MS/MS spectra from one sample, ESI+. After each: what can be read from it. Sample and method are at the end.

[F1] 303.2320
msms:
  81.0700: 16  # C6H9+
  95.0853: 12  # C7H11+
  107.0855: 22  # C8H11+
  109.1014: 22  # C8H13+
  135.1169: 14  # C10H15+
  161.1328: 12  # C12H17+
  163.1117: 18  # C11H15O+
  189.1274: 11  # C13H17O+
  285.2219: 20  # C20H29O+ loss of H2O
  303.2318: 100  # C20H31O2+ precursor
Identity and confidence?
Composition C20H31O2+; not identified further. RT = 6.0 min

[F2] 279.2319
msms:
  67.0546: 65  # C5H7+
  69.0702: 33  # C5H9+
  81.0700: 95  # C6H9+
  95.0856: 81  # C7H11+
  107.0856: 25  # C8H11+
  109.1012: 45  # C8H13+
  121.1010: 28  # C9H13+
  123.1168: 27  # C9H15+
  261.2219: 31  # C18H29O+ loss of H2O
  279.2322: 100  # C18H31O2+ precursor
Which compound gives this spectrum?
Composition C18H31O2+; not identified further. Class: Fatty Acyls. RT = 4.4 min

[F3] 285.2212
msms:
  83.0859: 8  # C6H11+
  95.0856: 4  # C7H11+
  109.1012: 12  # C8H13+
  143.0857: 5  # C11H11+
  145.1012: 66  # C11H13+
  147.1170: 11  # C11H15+
  159.1169: 7  # C12H15+
  171.1172: 9  # C13H15+
  185.1323: 5  # C14H17+
  285.2215: 100  # C20H29O+ precursor
What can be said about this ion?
Composition C20H29O+; not identified further. RT = 5.4 min

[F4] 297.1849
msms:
  131.0854: 7  # C10H11+
  145.1012: 44  # C11H13+
  157.1008: 6  # C12H13+
  195.1163: 19  # C15H15+
  209.1314: 7
  232.9286: 7
  236.1563: 18  # C18H20+•
  251.1789: 25  # C19H23+ loss of CH2O2
  282.1613: 10  # C19H22O2+•
  297.1848: 100  # C20H25O2+ precursor
Identity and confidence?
Composition C20H25O2+; not identified further. Class: Prenol lipids. RT = 4.6 min

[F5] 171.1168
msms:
  88.9525: 3
  100.1118: 3
  128.0619: 9  # C10H8+•
  129.0698: 23  # C10H9+ loss of C3H6
  131.0855: 4  # C10H11+ loss of C3H4
  142.0780: 7
  142.1467: 3
  143.0855: 78  # C11H11+ loss of C2H4
  156.0934: 13  # C12H12+•
  171.1168: 100  # C13H15+ precursor
What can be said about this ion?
Composition C13H15+; not identified further. RT = 5.7 min

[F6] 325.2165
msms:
  95.0855: 25  # C7H11+
  109.1013: 18  # C8H13+
  157.1015: 21  # C12H13+
  183.1163: 44  # C14H15+
  195.1170: 28  # C15H15+
  221.1325: 31  # C17H17+
  223.1476: 25  # C17H19+
  250.1719: 54  # C19H22+•
  265.1952: 75  # C20H25+ loss of C2H4O2
  325.2152: 100  # C22H29O2+ precursor
Annotation?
Composition C22H29O2+; not identified further. RT = 5.4 min

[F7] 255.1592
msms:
  57.0703: 10  # C4H9+
  109.1013: 21  # C8H13+
  137.0964: 9  # C9H13O+
  139.0751: 14  # C8H11O2+
  149.1325: 16  # C11H17+
  151.1479: 13  # C11H19+
  167.1433: 11  # C11H19O+ loss of C3H4O3
  193.1588: 5  # C13H21O+ loss of CH2O3
  195.1379: 100  # C12H19O2+ loss of C2H4O2
  255.1591: 7  # C14H23O4+ precursor
Which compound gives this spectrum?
C14H23O4+; most likely C14H22O4 as [M+H]+. No structure assigned. RT = 4.8 min

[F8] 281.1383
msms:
  57.0340: 17  # C3H5O+
  61.0288: 15  # C2H5O2+
  69.0338: 38  # C4H5O+
  83.0493: 14  # C5H7O+
  85.0285: 15  # C4H5O2+
  91.0389: 12  # C3H7O3+
  107.0855: 60  # C8H11+
  111.0441: 11  # C6H7O2+
  129.0548: 10  # C6H9O3+
  135.0804: 100  # C9H11O+
What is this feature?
Composition C15H21O5+; not identified further. RT = 5.5 min.
Possible structures for C15H22O6 [M+H-H2O]+ (probability): Cc1ccc(C2OC(CO)C(O)C(C(O)CO)O2)cc1C, p=27% | Cc1ccc(C2OCC(O)C(C(O)C(O)CO)O2)cc1C, p=9% | Cc1ccc(C2OCC(O)C(C(O)C(O)CO)O2)c(C)c1, p=7% | not listed, p=57%

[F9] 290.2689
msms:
  56.0499: 6  # C3H6N+
  57.0703: 4  # C4H9+
  58.0656: 7  # C3H8N+
  74.0602: 8  # C3H8NO+
  88.0758: 10  # C4H10NO+
  118.0867: 4  # C5H12NO2+
  122.0810: 9  # C4H12NO3+
  242.2479: 51  # C15H32NO+ loss of CH4O2
  272.2580: 3  # C16H34NO2+ loss of H2O
  290.2688: 100  # C16H36NO3+ precursor
What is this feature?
C16H36NO3+; most likely C16H35NO3 as [M+H]+. No structure assigned. Class: Organonitrogen compounds. RT = 5.1 min.
Possible structures for C16H35NO3 [M+H]+ (probability): N,N-bis(2-hydroxyethyl)dodecan-1-amine oxide, CCCCCCCCCCCC[N+]([O-])(CCO)CCO, p=49% | not listed, p=51%

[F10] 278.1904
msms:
  84.0808: 9  # C5H10N+
  91.0543: 31  # C7H7+ benzyl/tropylium
  95.0853: 5
  105.0697: 24  # C8H9+
  117.0697: 24  # C9H9+
  155.0857: 9  # C12H11+
  191.0858: 15  # C15H11+ loss of C5H13N
  205.1041: 5
  233.1328: 26  # C18H17+ loss of C2H7N
  278.1903: 100  # C20H24N+ precursor
What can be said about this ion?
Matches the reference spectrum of Amitriptyline. Formula C20H23N, ion [M+H]+, structure c12ccccc1CCc1ccccc1C2=CCCN(C)C. Class: Benzenoids / Dibenzocycloheptenes. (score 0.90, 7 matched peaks). RT = 4.8 min

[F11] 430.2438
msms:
  81.0701: 11  # C6H9+
  84.0808: 7  # C5H10N+
  99.0441: 6  # C5H7O2+
  102.0915: 9  # C5H12NO+
  115.0390: 13  # C5H7O3+
  123.1168: 29  # C9H15+
  159.0653: 30  # C7H11O4+
  216.1232: 100  # C10H18NO4+
  242.1391: 5  # C12H20NO4+
  430.2430: 24  # C21H36NO8+ precursor
Annotation?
Composition C21H36NO8+; not identified further. Class: Carboxylic acids and derivatives. RT = 3.1 min

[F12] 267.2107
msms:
  95.0857: 7  # C7H11+
  143.0858: 14  # C11H11+
  157.1011: 20  # C12H13+
  159.1168: 6  # C12H15+
  171.1169: 100  # C13H15+ loss of C7H12
  183.1168: 15  # C14H15+ loss of C6H12
  185.1325: 10  # C14H17+ loss of C6H10
  211.1486: 13  # C16H19+ loss of C4H8
  252.1874: 33  # C19H24+•
  267.2108: 42  # C20H27+ precursor
What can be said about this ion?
Composition C20H27+; not identified further. Possibly formed in the source. RT = 5.7 min

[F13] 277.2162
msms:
  67.0544: 16  # C5H7+
  81.0701: 20  # C6H9+
  93.0697: 33  # C7H9+
  95.0856: 20  # C7H11+
  107.0856: 20  # C8H11+
  121.1010: 28  # C9H13+
  135.1167: 17  # C10H15+
  147.1169: 15  # C11H15+
  149.1324: 15  # C11H17+
  277.2161: 100  # C18H29O2+ precursor
What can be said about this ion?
Composition C18H29O2+; not identified further. Class: Fatty Acyls. RT = 4.9 min

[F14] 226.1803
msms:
  69.0702: 15  # C5H9+
  81.0700: 35  # C6H9+
  83.0857: 37  # C6H11+
  95.0855: 29  # C7H11+
  97.1012: 19  # C7H13+
  107.0853: 31  # C8H11+
  121.1010: 20  # C9H13+
  163.1479: 46  # C12H19+ loss of CH5NO2
  180.1746: 100  # C12H22N+ loss of CH2O2
  226.1802: 99  # C13H24NO2+ precursor
Best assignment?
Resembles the [M+H-H2O]+ spectrum of FA 13:1;O2 (m/z 227.1642); the precursor differs by +HN -O. Ion formula C13H24NO2+. Reads as O replaced by NH (such as acid to amide). The scaffold is a hypothesis. RT = 4.4 min

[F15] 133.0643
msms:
  79.0544: 18  # C6H7+ loss of C3H2O
  89.0020: 3
  91.0543: 4  # C7H7+ loss of C2H2O
  103.0539: 8  # C8H7+ loss of CH2O
  105.0700: 85  # C8H9+ loss of CO
  123.0805: 29
  133.0648: 100  # C9H9O+ precursor
Identity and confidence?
Composition C9H9O+; not identified further. Class: Benzene and substituted derivatives. RT = 5.6 min

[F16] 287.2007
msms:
  109.1014: 5  # C8H13+
  149.0973: 6
  171.0805: 47  # C12H11O+
  183.8688: 5
  185.8144: 5
  213.1275: 63  # C15H17O+ loss of C4H10O
  227.1431: 53  # C16H19O+ loss of C3H8O
  269.1905: 19  # C19H25O+ loss of H2O
  287.2009: 100  # C19H27O2+ precursor
What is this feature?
C19H27O2+; most likely C19H26O2 as [M+H]+. No structure assigned. Class: Prenol lipids. RT = 5.7 min.
Possible structures for C19H26O2 [M+H]+ (probability): 19-Nor-4-hydroxyabieta-8,11,13-trien-7-one, CC(C)c1ccc2c(c1)C(=O)CC1C(C)(O)CCCC21C, p=40% | 1,12-dihydroxy-20-norabieta-5(10),8,11,13-tetraene, CC(C)c1cc2c(cc1O)C1=C(CC2)C(C)(C)CCC1O, p=10% | COc1cc2c(cc1C(C)C)C=C1C(C)(O)CCCC12C, p=6% | not listed, p=44%

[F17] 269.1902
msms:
  95.0854: 3  # C7H11+
  112.0456: 3
  126.0780: 3
  159.0807: 35  # C11H11O+
  161.0961: 71  # C11H13O+
  228.2690: 3
  269.1899: 100  # C19H25O+ precursor
Which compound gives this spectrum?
Ion formula probably C19H25O+. RT = 5.9 min

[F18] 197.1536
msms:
  57.0704: 69  # C4H9+
  83.0494: 7  # C5H7O+
  95.0853: 7  # C7H11+
  113.9637: 13
  114.9653: 5
  127.0751: 6  # C7H11O2+ loss of C5H10
  131.9742: 9
  132.9746: 5
  141.0909: 100  # C8H13O2+ loss of C4H8
  197.1534: 83  # C12H21O2+ precursor
What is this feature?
C12H21O2+; most likely C12H20O2 as [M+H]+. No structure assigned. RT = 5.8 min.
Possible structures for C12H20O2 [M+H]+ (probability): 2-tert-butyl-5,5-dimethylcyclohexane-1,3-dione, CC1(C)CC(=O)C(C(C)(C)C)C(=O)C1, p=44% | 5,5-dimethyl-3-(2-methylpropoxy)cyclohex-2-en-1-one, CC(C)COC1=CC(=O)CC(C)(C)C1, p=6% | not listed, p=50%

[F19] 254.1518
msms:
  86.0602: 19  # C4H8NO+
  87.0486: 8
  100.0757: 39  # C5H10NO+
  139.8387: 10
  186.1222: 10
  254.1520: 100  # C15H21NNaO+ precursor
Identity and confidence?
C15H21NNaO+; most likely C15H21NO as [M+Na]+. No structure assigned. Class: Benzene and substituted derivatives. Another ion of the same compound would help confirm this. RT = 5.2 min

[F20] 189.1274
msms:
  105.0698: 9  # C8H9+ loss of C5H8O
  119.0853: 9  # C9H11+ loss of C4H6O
  145.1009: 11  # C11H13+ loss of C2H4O
  147.0804: 5  # C10H11O+ loss of C3H6
  147.1168: 19  # C11H15+ loss of C2H2O
  156.0935: 18  # C12H12+•
  159.1167: 8  # C12H15+ loss of CH2O
  171.1168: 52  # C13H15+ loss of H2O
  174.1037: 6  # C12H14O+•
  189.1273: 100  # C13H17O+ precursor
What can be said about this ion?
Composition C13H17O+; not identified further. RT = 4.2 min

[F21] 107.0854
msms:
  65.0390: 6  # C5H5+ loss of C3H6
  79.0544: 14  # C6H7+ loss of C2H4
  91.0543: 95  # C7H7+ loss of CH4
  105.0699: 46
  107.0856: 100  # C8H11+ precursor
What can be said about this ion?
Composition C8H11+; not identified further. RT = 5.6 min

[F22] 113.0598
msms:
  55.0184: 100  # C3H3O+ loss of C3H6O
  58.0656: 3
  71.9296: 12
  71.9405: 4
  96.0807: 10
  113.0597: 13  # C6H9O2+ precursor
What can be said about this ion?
Composition C6H9O2+; not identified further. RT = 3.5 min

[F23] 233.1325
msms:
  91.0542: 51  # C7H7+
  105.0699: 27  # C8H9+
  117.0699: 21  # C9H9+
  155.0854: 9  # C12H11+ loss of C6H6
  178.0778: 5
  191.0853: 15  # C15H11+ loss of C3H6
  204.0937: 4
  205.1011: 10  # C16H13+ loss of C2H4
  218.1092: 14  # C17H14+•
  233.1325: 100  # C18H17+ precursor
Identity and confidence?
Composition C18H17+; not identified further. RT = 4.4 min

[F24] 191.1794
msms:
  69.0702: 10  # C5H9+
  83.0857: 15  # C6H11+
  95.0854: 11  # C7H11+ loss of C7H12
  107.0854: 16  # C8H11+ loss of C6H12
  109.1013: 8  # C8H13+ loss of C6H10
  119.0855: 7  # C9H11+ loss of C5H12
  121.1012: 47  # C9H13+ loss of C5H10
  135.1168: 100  # C10H15+ loss of C4H8
  149.1326: 12  # C11H17+ loss of C3H6
  191.1794: 49  # C14H23+ precursor
Annotation?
Composition C14H23+; not identified further. RT = 5.3 min

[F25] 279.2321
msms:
  57.0704: 100  # C4H9+
  67.0546: 40  # C5H7+
  81.0700: 47  # C6H9+
  95.0857: 48  # C7H11+
  107.0855: 25  # C8H11+
  109.1011: 45  # C8H13+
  127.1119: 78  # C8H15O+
  135.1167: 25  # C10H15+
  261.2212: 29  # C18H29O+ loss of H2O
  279.2321: 72  # C18H31O2+ precursor
Which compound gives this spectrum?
Composition C18H31O2+; not identified further. RT = 5.3 min

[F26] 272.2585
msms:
  57.0704: 3
  58.0656: 4  # C3H8N+
  86.0602: 9  # C4H8NO+
  100.0756: 19  # C5H10NO+
  254.2478: 100  # C16H32NO+ loss of H2O
  272.2587: 45  # C16H34NO2+ precursor
Best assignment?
C16H34NO2+; most likely C16H33NO2 as [M+H]+. No structure assigned. RT = 5.2 min.
Possible structures for C16H33NO2 [M+H]+ (probability): CCCCCCCCCCCCN1CCOC(O)C1 (in silico), p=11% | not listed, p=89%

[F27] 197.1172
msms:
  93.0697: 9  # C7H9+
  95.0494: 4  # C6H7O+
  105.0700: 6  # C8H9+ loss of C3H8O3
  107.0854: 41  # C8H11+ loss of C3H6O3
  133.1011: 36  # C10H13+ loss of CH2O2 + H2O
  135.1168: 57  # C10H15+ loss of CH2O3
  151.1118: 7  # C10H15O+ loss of CH2O2
  161.0960: 34  # C11H13O+ loss of 2 H2O
  179.1066: 100  # C11H15O2+ loss of H2O
  197.1171: 78  # C11H17O3+ precursor
What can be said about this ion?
Level 2: Loliolide | C11H16O3 | [M+H]+ | CC1(C)CC(O)CC2(C)OC(=O)C=C12 A positional isomer or stereoisomer could give the same spectrum. Class: Organoheterocyclic compounds > Benzofurans. RT = 3.0 min

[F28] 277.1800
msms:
  81.0700: 9  # C6H9+
  109.0648: 21  # C7H9O+
  121.1011: 28  # C9H13+
  123.0805: 56  # C8H11O+
  139.1122: 10  # C9H15O+
  145.1010: 8  # C11H13+
  173.1322: 11  # C13H17+
  213.1645: 23  # C16H21+ loss of CH2O2 + H2O
  231.1742: 59  # C16H23O+ loss of CH2O2
  277.1798: 100  # C17H25O3+ precursor
What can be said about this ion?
Composition C17H25O3+; not identified further. RT = 4.6 min

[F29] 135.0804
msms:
  79.0544: 4
  91.0543: 14  # C7H7+ loss of C2H4O
  105.0699: 13  # C8H9+ loss of CH2O
  107.0855: 100  # C8H11+ loss of CO
  109.0648: 8  # C7H9O+ loss of C2H2
  119.0856: 5
  135.0804: 9  # C9H11O+ precursor
What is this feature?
Composition C9H11O+; not identified further. Class: Benzene and substituted derivatives. RT = 5.5 min

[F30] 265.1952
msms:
  95.0855: 46  # C7H11+
  109.1011: 16  # C8H13+
  157.1016: 26  # C12H13+
  169.1013: 20  # C13H13+ loss of C7H12
  171.1167: 18  # C13H15+ loss of C7H10
  181.1009: 15  # C14H13+ loss of C6H12
  195.1168: 100  # C15H15+ loss of C5H10
  209.1323: 20  # C16H17+ loss of C4H8
  223.1480: 21  # C17H19+ loss of C3H6
  265.1964: 78  # C20H25+ precursor
Identity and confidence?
Composition C20H25+; not identified further. RT = 4.8 min.
Possible structures for C20H28O2 [M+H-2H2O]+ (probability): C=C(C)c1ccc2c(c1)C(O)CC1C(C)(CO)CCCC21C, p=13% | not listed, p=87%

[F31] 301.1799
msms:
  95.0853: 6  # C7H11+
  109.1013: 41  # C8H13+
  131.0854: 58  # C10H11+
  133.1013: 8  # C10H13+
  143.0858: 12  # C11H11+
  147.0809: 7  # C10H11O+
  170.9316: 6
  255.1749: 47  # C18H23O+ loss of CH2O2
  289.9940: 6
  301.1796: 100  # C19H25O3+ precursor
Which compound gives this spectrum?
Composition C19H25O3+; not identified further. Class: Prenol lipids. RT = 5.4 min

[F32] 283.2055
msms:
  143.0850: 10  # C11H11+
  145.1012: 49  # C11H13+
  157.1012: 16  # C12H13+
  171.1162: 10  # C13H15+
  183.1166: 10  # C14H15+
  185.1326: 11  # C14H17+ loss of C6H10O
  195.1171: 8  # C15H15+ loss of C5H12O
  209.1320: 9  # C16H17+ loss of C4H10O
  250.1726: 9  # C19H22+•
  283.2058: 100  # C20H27O+ precursor
Identity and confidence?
Composition C20H27O+; not identified further. RT = 4.3 min

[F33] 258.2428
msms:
  71.0861: 4  # C5H11+
  86.0965: 100  # C5H12N+
  146.1176: 94  # C7H16NO2+
  158.8135: 4
  242.1495: 5
  258.2432: 52  # C15H32NO2+ precursor
Annotation?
C15H32NO2+; most likely C15H31NO2 as [M+H]+. No structure assigned. RT = 4.6 min

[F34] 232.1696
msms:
  86.0601: 11  # C4H8NO+
  91.0542: 2  # C7H7+
  98.0602: 16  # C5H8NO+
  119.0856: 31  # C9H11+
  126.0914: 15  # C7H12NO+
  147.1175: 2  # C11H15+ loss of C4H7NO
  207.0870: 1
  232.1697: 100  # C15H22NO+ precursor
What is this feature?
C15H22NO+; most likely C15H21NO as [M+H]+. No structure assigned. Class: Benzene and substituted derivatives. RT = 5.1 min

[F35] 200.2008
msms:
  57.0703: 8  # C4H9+
  71.0859: 2  # C5H11+
  73.0084: 1
  74.0604: 5  # C3H8NO+
  78.0525: 1
  88.0758: 18  # C4H10NO+
  102.0912: 10  # C5H12NO+ loss of C7H14
  116.1067: 4  # C6H14NO+ loss of C6H12
  117.9598: 2
  200.2009: 100  # C12H26NO+ precursor
Which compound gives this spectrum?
C12H26NO+; most likely C12H25NO as [M+H]+. No structure assigned. Class: Fatty Acyls. RT = 6.0 min.
Possible structures for C12H25NO [M+H]+ (probability): Dodecanamide, CCCCCCCCCCCC(N)=O, p=38% | N,N-Dimethyldecanamide, CCCCCCCCCC(=O)N(C)C, p=6% | not listed, p=56%

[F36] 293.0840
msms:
  65.0389: 3
  109.0284: 16  # C6H5O2+
  111.0440: 12  # C6H7O2+
  121.0396: 19
  156.9954: 100  # C6H5O3S+
  251.0372: 22  # C12H11O4S+ loss of C3H6
  293.0840: 44  # C15H17O4S+ precursor
Which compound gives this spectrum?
Best structure, with high confidence: 4-((4-Isopropoxyphenyl)sulfonyl)phenol, CC(C)Oc1ccc(S(=O)(=O)c2ccc(O)cc2)cc1 (C15H16O4S, [M+H]+). Class: Benzene and substituted derivatives. RT = 5.0 min.
Possible structures for C15H16O4S [M+H]+ (probability): 4-((4-Isopropoxyphenyl)sulfonyl)phenol, CC(C)Oc1ccc(S(=O)(=O)c2ccc(O)cc2)cc1, p=91% | not listed, p=9%

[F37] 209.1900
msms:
  57.0704: 14  # C4H9+
  83.0857: 13  # C6H11+
  85.1013: 21  # C6H13+
  95.0856: 16  # C7H11+
  107.0855: 12  # C8H11+
  109.1011: 11  # C8H13+
  125.0962: 17  # C8H13O+ loss of C6H12
  135.1168: 22  # C10H15+ loss of C4H10O
  153.1274: 21  # C10H17O+ loss of C4H8
  209.1901: 100  # C14H25O+ precursor
Identity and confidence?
Composition C14H25O+; not identified further. RT = 5.3 min.
Possible structures for C14H26O2 [M+H-H2O]+ (probability): 2,4,7,9-Tetramethyl-5-decyne-4,7-diol, CC(C)CC(C)(O)C#CC(C)(O)CC(C)C, p=30% | not listed, p=70%

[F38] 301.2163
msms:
  81.0701: 6  # C6H9+
  95.0857: 7  # C7H11+
  107.0851: 4  # C8H11+
  108.0350: 4
  133.1011: 9  # C10H13+
  145.1012: 38  # C11H13+
  157.1010: 7  # C12H13+
  161.0961: 11  # C11H13O+
  283.1707: 5
  301.2158: 100  # C20H29O2+ precursor
Which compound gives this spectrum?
Composition C20H29O2+; not identified further. RT = 4.3 min

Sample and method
Source given for the study: environmental samples
MS platform: Q Exactive
Method: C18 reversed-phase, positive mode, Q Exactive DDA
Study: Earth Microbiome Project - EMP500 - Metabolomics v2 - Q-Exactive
